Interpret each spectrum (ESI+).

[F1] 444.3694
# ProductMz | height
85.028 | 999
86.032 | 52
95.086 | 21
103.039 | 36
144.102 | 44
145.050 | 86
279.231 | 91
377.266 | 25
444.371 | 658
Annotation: Lipid: CAR 18:0;O (C25H49NO5, [M+H]+). Retention time: 7.0 min.
Peak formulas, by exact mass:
85.028 C4H5O2+
144.102 C7H14NO2+
145.050 C6H9O4+
444.371 C25H50NO5+ precursor

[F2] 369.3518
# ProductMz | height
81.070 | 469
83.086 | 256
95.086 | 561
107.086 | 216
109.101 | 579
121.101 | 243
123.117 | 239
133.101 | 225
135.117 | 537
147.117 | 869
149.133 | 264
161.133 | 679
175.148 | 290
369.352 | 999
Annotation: Ion formula C27H45+; adduct and structure open. Class: Steroids and steroid derivatives. (p = 1.00). Retention time: 7.1 min.
Peak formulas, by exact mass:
81.070 C6H9+
83.086 C6H11+
95.086 C7H11+
107.086 C8H11+
109.101 C8H13+
133.101 C10H13+
147.117 C11H15+
149.133 C11H17+
161.133 C12H17+
175.148 C13H19+
369.352 C27H45+ precursor

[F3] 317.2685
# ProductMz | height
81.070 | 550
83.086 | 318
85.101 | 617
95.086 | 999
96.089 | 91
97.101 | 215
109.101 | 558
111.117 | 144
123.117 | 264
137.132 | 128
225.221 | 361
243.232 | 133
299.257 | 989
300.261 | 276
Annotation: Lipid MG 15:0 (C18H36O4, [M+H]+); chains and positions are not fixed. (p = 0.95). Retention time: 6.9 min.
Peak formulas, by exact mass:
81.070 C6H9+
83.086 C6H11+
85.101 C6H13+
95.086 C7H11+
97.101 C7H13+
109.101 C8H13+
111.117 C8H15+
137.132 C10H17+
225.221 C15H29O+ (C3H8O3 lost)
243.232 C15H31O2+ (C3H6O2 lost)
299.257 C18H35O3+ (H2O lost)

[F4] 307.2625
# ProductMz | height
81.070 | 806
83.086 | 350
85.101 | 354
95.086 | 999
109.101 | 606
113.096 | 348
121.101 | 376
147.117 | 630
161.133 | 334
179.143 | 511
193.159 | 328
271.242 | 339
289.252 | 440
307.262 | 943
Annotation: Ion formula C20H35O2+; adduct and structure open. (p = 1.00). Retention time: 6.9 min.
Peak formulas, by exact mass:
81.070 C6H9+
83.086 C6H11+
85.101 C6H13+
95.086 C7H11+
109.101 C8H13+
113.096 C7H13O+
147.117 C11H15+
161.133 C12H17+
179.143 C12H19O+
193.159 C13H21O+
271.242 C20H31+ (2 H2O lost)
289.252 C20H33O+ (H2O lost)
307.262 C20H35O2+ precursor

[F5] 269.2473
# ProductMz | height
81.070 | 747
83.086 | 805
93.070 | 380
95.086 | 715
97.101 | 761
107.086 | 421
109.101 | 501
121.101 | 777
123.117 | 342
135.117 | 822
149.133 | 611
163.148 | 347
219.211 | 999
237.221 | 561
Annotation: Ion formula C17H33O2+; adduct and structure open. Class: Fatty Acyls. (p = 1.00). Retention time: 7.1 min.
Peak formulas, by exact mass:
81.070 C6H9+
83.086 C6H11+
93.070 C7H9+
95.086 C7H11+
97.101 C7H13+
107.086 C8H11+
109.101 C8H13+
219.211 C16H27+ (CH6O2 lost)
237.221 C16H29O+ (CH4O lost)
Structure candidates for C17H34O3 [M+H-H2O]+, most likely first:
methyl 7-hydroxyhexadecanoate, CCCCCCCCCC(O)CCCCCC(=O)OC (0.07)
methyl 10-hydroxyhexadecanoate, CCCCCCC(O)CCCCCCCCC(=O)OC (0.07)
methyl 8-hydroxyhexadecanoate, CCCCCCCCC(O)CCCCCCC(=O)OC (0.06)
methyl 6-hydroxyhexadecanoate, CCCCCCCCCCC(O)CCCCC(=O)OC (0.05)
methyl 9-hydroxyhexadecanoate, CCCCCCCC(O)CCCCCCCC(=O)OC (0.03)
other (0.72)

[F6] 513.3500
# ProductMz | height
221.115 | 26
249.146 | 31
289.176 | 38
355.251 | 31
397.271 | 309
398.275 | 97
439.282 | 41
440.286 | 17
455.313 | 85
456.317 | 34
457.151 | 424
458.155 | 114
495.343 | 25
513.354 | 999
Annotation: No confident match or formula. Retention time: 6.9 min.

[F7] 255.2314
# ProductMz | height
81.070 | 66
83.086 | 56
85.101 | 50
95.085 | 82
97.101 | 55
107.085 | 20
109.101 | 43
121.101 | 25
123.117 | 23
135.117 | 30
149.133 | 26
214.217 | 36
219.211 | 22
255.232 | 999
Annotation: Ion formula C16H31O2+; adduct and structure open. Class: Fatty Acyls. (p = 1.00). Retention time: 7.0 min.
Peak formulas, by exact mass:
81.070 C6H9+
83.086 C6H11+
85.101 C6H13+
95.085 C7H11+
97.101 C7H13+
107.085 C8H11+
109.101 C8H13+
219.211 C16H27+ (2 H2O lost)
255.232 C16H31O2+ precursor

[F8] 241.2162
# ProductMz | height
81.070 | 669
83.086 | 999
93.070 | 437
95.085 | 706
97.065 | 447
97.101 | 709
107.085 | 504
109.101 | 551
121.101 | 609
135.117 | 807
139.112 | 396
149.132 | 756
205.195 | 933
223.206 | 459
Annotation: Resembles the [M+H]+ spectrum of Lactobacillic acid (CCCCCCC1CC1CCCCCCCCCC(=O)O, m/z 297.2788); the precursor differs by -C4H8. Formula C15H28O2, [M+H]+. Retention time: 6.9 min.
Peak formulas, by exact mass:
81.070 C6H9+
83.086 C6H11+
93.070 C7H9+
95.085 C7H11+
97.065 C6H9O+
97.101 C7H13+
107.085 C8H11+
109.101 C8H13+
139.112 C9H15O+
205.195 C15H25+ (2 H2O lost)
223.206 C15H27O+ (H2O lost)

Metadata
Listed for the study as a whole: Homo sapiens, Propionibacterium acnes
Instrument: Q Exactive
Preparation in this study: Hair follicle extracts analysed by LC-MS/MS on a Q Exactive (untargeted); targeted detection on a triple quadrupole.
Dataset: hair follicles propimycin detection
